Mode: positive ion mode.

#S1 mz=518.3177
81.0702/0.070 <C6H9+>
83.0493/0.044 <C5H7O+>
87.0442/0.201 <C4H7O2+>
89.0599/1.000 <C4H9O2+>
99.0441/0.059 <C5H7O2+>
99.0807/0.136 <C6H11O+>
101.0598/0.023
103.0391/0.274 <C4H7O3+>
103.0756/0.094 <C5H11O2+>
109.0649/0.037
111.0441/0.039
117.0548/0.318 <C5H9O3+>
127.0754/0.022
131.0703/0.044 <C6H11O3+>
133.0861/0.673
143.1070/0.075 <C8H15O2+>
147.0654/0.055 <C6H11O4+>
147.1017/0.052 <C7H15O3+>
149.0598/0.022
161.0812/0.038
163.0760/0.022
167.0707/0.039
177.1124/0.142 <C8H17O4+>
191.0916/0.059 <C8H15O5+>
387.1437/0.043
447.3470/0.062
448.3506/0.034
483.2787/0.029
Call: Likely formula C22H44O12 ([M+NH4]+, ion C22H48NO12+). Estimated probability 0.95. Observed at 309 s.

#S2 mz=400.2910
87.0443/0.117 <C4H7O2+>
89.0599/1.000 <C4H9O2+>
101.0599/0.124 <C5H9O2+>
103.0755/0.527 <C5H11O2+>
117.0547/0.707 <C5H9O3+>
117.0910/0.081 <C6H13O2+>
127.0754/0.096 <C7H11O2+>
131.0704/0.208 <C6H11O3+>
133.0861/0.412
145.0860/0.075 <C7H13O3+>
147.1018/0.326 <C7H15O3+>
161.0814/0.076 <C7H13O4+>
161.1175/0.137 <C8H17O3+>
191.1286/0.110 <C9H19O4+>
205.1431/0.107 <C10H21O4+>
259.1339/0.062
301.1443/0.100
305.1396/0.059
319.1185/0.055
319.1555/0.123
329.1398/0.065
337.1290/0.070
337.1663/0.061
347.1505/0.137
365.1232/0.066
365.1619/0.193
383.1790/0.081
383.2672/0.147
Call: Likely formula C18H38O8 ([M+NH4]+, ion C18H42NO8+). Likely class: Organooxygen compounds. Estimated probability 0.95. Observed at 310 s.

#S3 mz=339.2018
79.0545/0.054 <C6H7+>
81.0701/0.325 <C6H9+>
83.0858/0.024
85.0650/0.031
87.0442/0.171 <C4H7O2+>
89.0598/0.905 <C4H9O2+>
91.0390/0.130 <C3H7O3+>
99.0805/0.366 <C6H11O+>
101.0962/0.024
103.0389/0.021
103.0755/0.030
107.0704/0.021
113.0961/0.136 <C7H13O+>
117.0548/0.033
133.0860/1.000
143.1069/0.048 <C8H15O2+>
151.0967/0.158 <C6H15O4+>
159.1019/0.071 <C8H15O3+>
163.0968/0.025
171.1018/0.281 <C9H15O3+>
189.1127/0.021
231.1589/0.045 <C12H23O4+>
275.1287/0.025
303.1235/0.020
321.1937/0.058
339.2035/0.144 <C15H31O8+ (precursor)>
Call: Likely formula C15H30O8 ([M+H]+, ion C15H31O8+). Estimated probability 0.85. Observed at 314 s.

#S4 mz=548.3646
81.0701/0.128 <C6H9+>
83.0857/0.025
87.0442/0.159 <C4H7O2+>
89.0598/1.000 <C4H9O2+>
99.0805/0.338 <C6H11O+>
107.0703/0.026
113.0961/0.026
131.0704/0.040
133.0860/0.697
143.1068/0.168 <C8H15O2+>
151.0966/0.028
177.1123/0.198 <C8H17O4+>
187.1329/0.105 <C10H19O3+>
195.1230/0.036
221.1385/0.025
231.1592/0.039
239.1491/0.054 <C10H23O6+>
249.1696/0.034
283.1750/0.046 <C12H27O7+>
293.1958/0.021
531.3378/0.221 <C24H51O12+>
Call: Likely formula C24H50O12 ([M+NH4]+, ion C24H54NO12+). Likely class: Organooxygen compounds. Estimated probability 0.99. Observed at 314 s.

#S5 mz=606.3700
83.0494/0.087 <C5H7O+>
85.0650/0.109 <C5H9O+>
87.0442/0.490 <C4H7O2+>
89.0598/0.991 <C4H9O2+>
99.0441/0.052 <C5H7O2+>
101.0599/0.067 <C5H9O2+>
113.0597/0.071 <C6H9O2+>
127.0755/1.000 <C7H11O2+>
129.0911/0.069 <C7H13O2+>
131.0706/0.058 <C6H11O3+>
133.0860/0.757
143.0702/0.041 <C7H11O3+>
157.0862/0.601 <C8H13O3+>
175.0968/0.046 <C8H15O4+>
177.1124/0.160 <C8H17O4+>
201.1123/0.363 <C10H17O4+>
219.1226/0.046 <C10H19O5+>
239.1494/0.036
245.1387/0.103 <C12H21O5+>
263.1489/0.051 <C12H23O6+>
283.1767/0.043
289.1642/0.059 <C14H25O6+>
307.1756/0.041 <C14H27O7+>
351.2024/0.068
395.2274/0.056
447.3462/0.038
571.3342/0.165 <C26H51O13+>
589.3484/0.043
Call: Likely formula C26H52O14 ([M+NH4]+, ion C26H56NO14+). Estimated probability 0.90. Observed at 315 s.

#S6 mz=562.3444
81.0701/0.087 <C6H9+>
87.0443/0.203 <C4H7O2+>
89.0599/1.000 <C4H9O2+>
99.0443/0.037
99.0806/0.148 <C6H11O+>
101.0599/0.037
103.0391/0.296 <C4H7O3+>
103.0755/0.092 <C5H11O2+>
107.0706/0.029
117.0548/0.132 <C5H9O3+>
131.0704/0.124 <C6H11O3+>
133.0861/0.660
143.1070/0.101 <C8H15O2+>
147.0659/0.025
147.1017/0.061 <C7H15O3+>
175.0974/0.030
177.1125/0.177 <C8H17O4+>
187.1333/0.049 <C10H19O3+>
191.1279/0.035
221.1388/0.033
239.1493/0.029
447.3471/0.037
545.3146/0.062
Call: Likely formula C24H48O13 ([M+NH4]+, ion C24H52NO13+). Estimated probability 0.98. Observed at 321 s.

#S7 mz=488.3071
87.0442/0.179 <C4H7O2+>
89.0598/0.488 <C4H9O2+>
99.0441/0.142 <C5H7O2+>
99.0806/0.189 <C6H11O+>
101.0600/0.100 <C5H9O2+>
109.0650/0.096 <C7H9O+>
117.0548/1.000 <C5H9O3+>
133.0861/0.357
161.0813/0.117 <C7H13O4+>
165.0549/0.282 <C9H9O3+>
185.0928/0.281
219.0654/0.159 <C12H11O4+>
227.1064/0.102 <C15H15O2+>
249.1111/0.120
277.1070/0.562
310.1401/0.084
329.1388/0.103
357.1330/0.075
375.1446/0.111
389.1618/0.114
393.1576/0.097
403.1389/0.078
407.1718/0.105
417.1523/0.085
435.1639/0.162
447.3475/0.088
453.1746/0.141
471.2779/0.109
Call: Likely formula C21H42O11 ([M+NH4]+, ion C21H46NO11+). Estimated probability 0.97. Observed at 322 s.
Structure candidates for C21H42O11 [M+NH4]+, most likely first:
  CCOC(=O)CCOCCOCCOCCOCCOCCOCCOCCOCCO: 0.10
  none of these: 0.90

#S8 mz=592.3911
81.0701/0.133 <C6H9+>
83.0857/0.023
87.0442/0.175 <C4H7O2+>
89.0598/1.000 <C4H9O2+>
99.0805/0.335 <C6H11O+>
107.0704/0.032
113.0962/0.027
131.0704/0.050 <C6H11O3+>
133.0861/0.725
143.1068/0.159 <C8H15O2+>
175.0969/0.026
177.1124/0.187 <C8H17O4+>
187.1330/0.145 <C10H19O3+>
195.1229/0.027
221.1386/0.041 <C10H21O5+>
231.1593/0.027
239.1491/0.056 <C10H23O6+>
249.1697/0.026
283.1752/0.039
327.2020/0.021
575.3644/0.159 <C26H55O13+>
Call: Likely formula C26H54O13 ([M+NH4]+, ion C26H58NO13+). Likely class: Organooxygen compounds. Estimated probability 0.99. Observed at 323 s.

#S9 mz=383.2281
81.0701/0.177 <C6H9+>
87.0442/0.108 <C4H7O2+>
89.0598/0.764 <C4H9O2+>
99.0443/0.059 <C5H7O2+>
99.0805/0.391 <C6H11O+>
117.0547/1.000 <C5H9O3+>
133.0860/0.716
135.0652/0.051 <C5H11O4+>
143.1069/0.069 <C8H15O2+>
150.0553/0.044
151.0966/0.069 <C6H15O4+>
171.1019/0.064 <C9H15O3+>
177.1126/0.049 <C8H17O4+>
195.1221/0.053 <C8H19O5+>
217.1224/0.051
231.1595/0.051 <C12H23O4+>
241.1226/0.061
259.1324/0.050
273.1133/0.053
273.1454/0.048
287.1279/0.063
301.1434/0.069
305.1385/0.047
319.1549/0.071
347.1496/0.058
348.1510/0.060
365.1604/0.077
366.1602/0.056
Call: Likely formula C17H34O9 ([M+H]+, ion C17H35O9+). Estimated probability 0.95. Observed at 325 s.

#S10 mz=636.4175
81.0701/0.090 <C6H9+>
87.0442/0.178 <C4H7O2+>
89.0598/1.000 <C4H9O2+>
99.0805/0.284 <C6H11O+>
107.0704/0.024
113.0962/0.034
131.0704/0.051 <C6H11O3+>
133.0860/0.712
143.1068/0.106 <C8H15O2+>
175.0966/0.027
177.1123/0.201 <C8H17O4+>
187.1330/0.085 <C10H19O3+>
195.1230/0.020
221.1385/0.034
231.1592/0.023
239.1491/0.051 <C10H23O6+>
283.1751/0.050 <C12H27O7+>
327.2014/0.021
619.3909/0.122 <C28H59O14+>
Call: Likely formula C28H58O14 ([M+NH4]+, ion C28H62NO14+). Estimated probability 0.99. Observed at 330 s.

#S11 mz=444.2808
81.0702/0.082 <C6H9+>
87.0443/0.106 <C4H7O2+>
89.0599/0.404 <C4H9O2+>
99.0806/0.346 <C6H11O+>
103.0390/0.023
103.0755/0.055 <C5H11O2+>
107.0705/0.046 <C4H11O3+>
117.0548/1.000 <C5H9O3+>
127.0755/0.026
133.0861/0.190
143.1069/0.035
147.1017/0.031
161.0815/0.061 <C7H13O4+>
163.0969/0.025
177.1124/0.036
187.1331/0.209 <C10H19O3+>
205.1428/0.021
223.1179/0.117 <C9H19O6+>
289.1671/0.022
331.1540/0.023
345.1692/0.022
349.1266/0.026
363.1402/0.032
381.1538/0.026
391.1288/0.024
391.1814/0.034
409.1435/0.044
427.2519/0.105
Call: Likely formula C19H38O10 ([M+NH4]+, ion C19H42NO10+). Estimated probability 0.99. Observed at 331 s.

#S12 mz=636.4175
81.0700/0.077 <C6H9+>
87.0442/0.187 <C4H7O2+>
89.0599/1.000 <C4H9O2+>
99.0442/0.113 <C5H7O2+>
99.0806/0.188 <C6H11O+>
113.0963/0.023
117.0544/0.049 <C5H9O3+>
127.0754/0.029
131.0706/0.056 <C6H11O3+>
133.0861/0.854
143.1066/0.082 <C8H15O2+>
151.0973/0.021
177.1125/0.188 <C8H17O4+>
187.1338/0.055 <C10H19O3+>
195.1227/0.023
221.1391/0.020
231.1590/0.084 <C12H23O4+>
239.1486/0.026
447.3488/0.027
619.3881/0.052
Call: Likely formula C28H58O14 ([M+NH4]+, ion C28H62NO14+). Estimated probability 0.98. Observed at 336 s.

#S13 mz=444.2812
79.0545/0.057 <C6H7+>
81.0701/0.396 <C6H9+>
83.0857/0.051 <C6H11+>
85.0650/0.031
87.0442/0.194 <C4H7O2+>
89.0599/1.000 <C4H9O2+>
91.0391/0.073 <C3H7O3+>
99.0805/0.558 <C6H11O+>
103.0391/0.036
103.0755/0.033
107.0704/0.049 <C4H11O3+>
113.0962/0.098 <C7H13O+>
117.0547/0.682 <C5H9O3+>
131.0704/0.055 <C6H11O3+>
133.0861/0.782
143.1069/0.454 <C8H15O2+>
159.1019/0.047 <C8H15O3+>
161.0812/0.087 <C7H13O4+>
171.1019/0.190 <C9H15O3+>
177.1124/0.107 <C8H17O4+>
179.0917/0.059 <C7H15O5+>
187.1330/0.197 <C10H19O3+>
221.1384/0.032
239.1492/0.157 <C10H23O6+>
249.1698/0.048 <C12H25O5+>
321.1919/0.041
409.1411/0.032
427.2541/0.366 <C19H39O10+>
Call: Likely formula C19H38O10 ([M+NH4]+, ion C19H42NO10+). Estimated probability 0.96. Observed at 337 s.

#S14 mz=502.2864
81.0702/0.026
83.0493/0.053 <C5H7O+>
85.0650/0.026
87.0443/0.148 <C4H7O2+>
89.0599/0.296 <C4H9O2+>
99.0441/0.052 <C5H7O2+>
99.0805/0.040 <C6H11O+>
101.0601/0.024
103.0392/0.038
113.0600/0.037
117.0548/1.000 <C5H9O3+>
127.0755/0.967 <C7H11O2+>
131.0705/0.035
133.0862/0.188
139.0755/0.030
157.0863/0.164 <C8H13O3+>
161.0812/0.047 <C7H13O4+>
177.1127/0.052 <C8H17O4+>
201.1122/0.087 <C10H17O4+>
209.2017/0.027
215.0918/0.028
245.1381/0.036
291.1455/0.037
329.1375/0.025
379.1993/0.034
447.3488/0.032
467.1928/0.026
467.2500/0.247 <C21H39O11+>
Call: Likely formula C21H40O12 ([M+NH4]+, ion C21H44NO12+). Estimated probability 0.98. Observed at 342 s.

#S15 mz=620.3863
81.0700/0.111 <C6H9+>
83.0856/0.023
87.0443/0.144 <C4H7O2+>
89.0599/0.709 <C4H9O2+>
99.0442/1.000 <C5H7O2+>
99.0805/0.221 <C6H11O+>
103.0753/0.028
113.0962/0.026
117.0547/0.353 <C5H9O3+>
131.0706/0.038
133.0861/0.568
143.1068/0.181 <C8H15O2+>
151.0968/0.029
161.0814/0.132 <C7H13O4+>
165.0542/0.025
177.1126/0.093 <C8H17O4+>
187.1331/0.075 <C10H19O3+>
205.1076/0.061 <C9H17O5+>
209.2015/0.044
231.1597/0.050 <C12H23O4+>
249.1336/0.045 <C11H21O6+>
293.1960/0.024
377.1212/0.070
447.3485/0.025
585.3479/0.038
603.3596/0.048 <C27H55O14+>
Call: Likely formula C27H54O14 ([M+NH4]+, ion C27H58NO14+). Estimated probability 0.99. Observed at 342 s.

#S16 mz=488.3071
81.0702/0.064 <C6H9+>
87.0443/0.090 <C4H7O2+>
89.0599/0.652 <C4H9O2+>
99.0806/0.329 <C6H11O+>
117.0547/1.000 <C5H9O3+>
131.0704/0.029
133.0861/0.498
135.0653/0.025
143.1068/0.053 <C8H15O2+>
151.0966/0.025
161.0811/0.073 <C7H13O4+>
177.1124/0.137 <C8H17O4+>
179.0917/0.041 <C7H15O5+>
187.1330/0.025
195.1230/0.054 <C8H19O5+>
223.1179/0.026
231.1592/0.036
239.1492/0.050 <C10H23O6+>
275.1858/0.023
447.3473/0.025
453.2687/0.020
471.2805/0.177 <C21H43O11+>
Call: Likely formula C21H42O11 ([M+NH4]+, ion C21H46NO11+). Estimated probability 0.99. Observed at 344 s.

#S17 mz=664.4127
81.0701/0.061 <C6H9+>
87.0443/0.103 <C4H7O2+>
89.0599/0.614 <C4H9O2+>
99.0442/1.000 <C5H7O2+>
99.0805/0.202 <C6H11O+>
113.0962/0.020
117.0548/0.300 <C5H9O3+>
127.0756/0.034
131.0706/0.026
133.0861/0.416
143.1069/0.061 <C8H15O2+>
151.0970/0.025
161.0811/0.109 <C7H13O4+>
177.1124/0.112 <C8H17O4+>
187.1331/0.033
195.1229/0.028
205.1074/0.045 <C9H17O5+>
231.1596/0.035
249.1331/0.022
435.2582/0.022
629.3735/0.035
647.3845/0.048 <C29H59O15+>
Call: Likely formula C29H58O15 ([M+NH4]+, ion C29H62NO15+). Estimated probability 0.96. Observed at 345 s.

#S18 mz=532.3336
81.0702/0.081 <C6H9+>
83.0493/0.025
85.0650/0.028
87.0442/0.134 <C4H7O2+>
89.0599/0.758 <C4H9O2+>
97.0650/0.024
99.0443/0.038
99.0806/0.163 <C6H11O+>
101.0598/0.056 <C5H9O2+>
103.0755/0.116 <C5H11O2+>
117.0548/1.000 <C5H9O3+>
117.0911/0.136 <C6H13O2+>
127.0754/0.040 <C7H11O2+>
129.0912/0.027
131.0708/0.040 <C6H11O3+>
133.0861/0.506
143.1069/0.201 <C8H15O2+>
147.1018/0.120 <C7H15O3+>
161.0813/0.112 <C7H13O4+>
161.1175/0.040 <C8H17O3+>
175.1333/0.042 <C9H19O3+>
177.1125/0.134 <C8H17O4+>
191.1270/0.036
209.2024/0.027
283.1741/0.064
355.1972/0.042 <C15H31O9+>
447.3478/0.049
515.3008/0.070
Call: Likely formula C23H46O12 ([M+NH4]+, ion C23H50NO12+). Estimated probability 0.96. Observed at 345 s.

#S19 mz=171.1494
83.0857/0.118 <C6H11+>
89.0711/0.732 <C3H9N2O+>
95.0858/0.019
109.1014/0.057 <C8H13+>
111.0443/0.015
111.0805/0.016
137.0963/0.019
139.0029/0.025
154.1229/0.255 <C9H16NO+>
171.1494/1.000 <C9H19N2O+ (precursor)>
Call: Likely formula C9H18N2O ([M+H]+, ion C9H19N2O+). Estimated probability 0.98. Observed at 347 s.
Structure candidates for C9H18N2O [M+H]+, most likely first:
  2-amino-N-cyclohexylpropanamide, CC(N)C(=O)NC1CCCCC1: 0.07
  3-amino-N-cyclohexylpropanamide, NCCC(=O)NC1CCCCC1: 0.05
  3-(cyclohexylamino)propanamide, NC(=O)CCNC1CCCCC1: 0.04
  none of these: 0.84

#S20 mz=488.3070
79.0546/0.025
81.0702/0.239 <C6H9+>
83.0858/0.042 <C6H11+>
87.0443/0.175 <C4H7O2+>
89.0599/0.828 <C4H9O2+>
99.0806/0.335 <C6H11O+>
103.0390/0.029
107.0704/0.037
113.0963/0.027
117.0548/1.000 <C5H9O3+>
131.0704/0.027
133.0861/0.612
135.0653/0.046 <C5H11O4+>
143.1069/0.336 <C8H15O2+>
151.0968/0.036
171.1020/0.046 <C9H15O3+>
177.1125/0.137 <C8H17O4+>
187.1331/0.182 <C10H19O3+>
195.1230/0.055 <C8H19O5+>
231.1594/0.067 <C12H23O4+>
277.1651/0.026
337.2224/0.041 <C16H33O7+>
447.3467/0.034
471.2808/0.109 <C21H43O11+>
Call: Likely formula C21H42O11 ([M+NH4]+, ion C21H46NO11+). Estimated probability 0.98. Observed at 350 s.

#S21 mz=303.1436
111.0078/0.039
129.0184/1.000 <C5H5O4+>
139.0027/0.245
147.0290/0.062 <C5H7O5+>
157.0134/0.521 <C6H5O5+>
183.0654/0.199 <C9H11O4+>
185.0811/0.358 <C9H13O4+>
203.0913/0.028
211.0602/0.023
213.0760/0.065 <C10H13O5+>
257.1384/0.068 <C13H21O5+>
285.1323/0.046
Call: Ion formula C14H23O7+; adduct and structure open. Likely class: Carboxylic acids and derivatives. Estimated probability 1.00. Observed at 352 s.

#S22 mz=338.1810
91.0755/0.204 <C4H11O2+>
111.0077/0.038
129.0184/1.000 <C5H5O4+>
139.0027/0.272
147.0290/0.170 <C5H7O5+>
157.0134/0.731 <C6H5O5+>
175.0238/0.050 <C6H7O6+>
183.0654/0.279 <C9H11O4+>
185.0811/0.563 <C9H13O4+>
201.0758/0.057
203.0914/0.094 <C9H15O5+>
211.0602/0.029
213.0760/0.128
229.0710/0.032
231.0866/0.095
249.0966/0.038
257.1382/0.385 <C13H21O5+>
285.1329/0.153 <C14H21O6+>
303.1439/0.261 <C14H23O7+>
320.1520/0.028
321.1335/0.033
321.1699/0.038
Call: Likely formula C14H24O8 ([M+NH4]+, ion C14H28NO8+). Likely class: Carboxylic acids and derivatives. Estimated probability 0.97. Observed at 353 s.

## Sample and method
Source given for the study: environmental samples
Instrument: Q Exactive
Setting: coral reef, Moorea
Extract: solid-phase extraction (PPL)
Material: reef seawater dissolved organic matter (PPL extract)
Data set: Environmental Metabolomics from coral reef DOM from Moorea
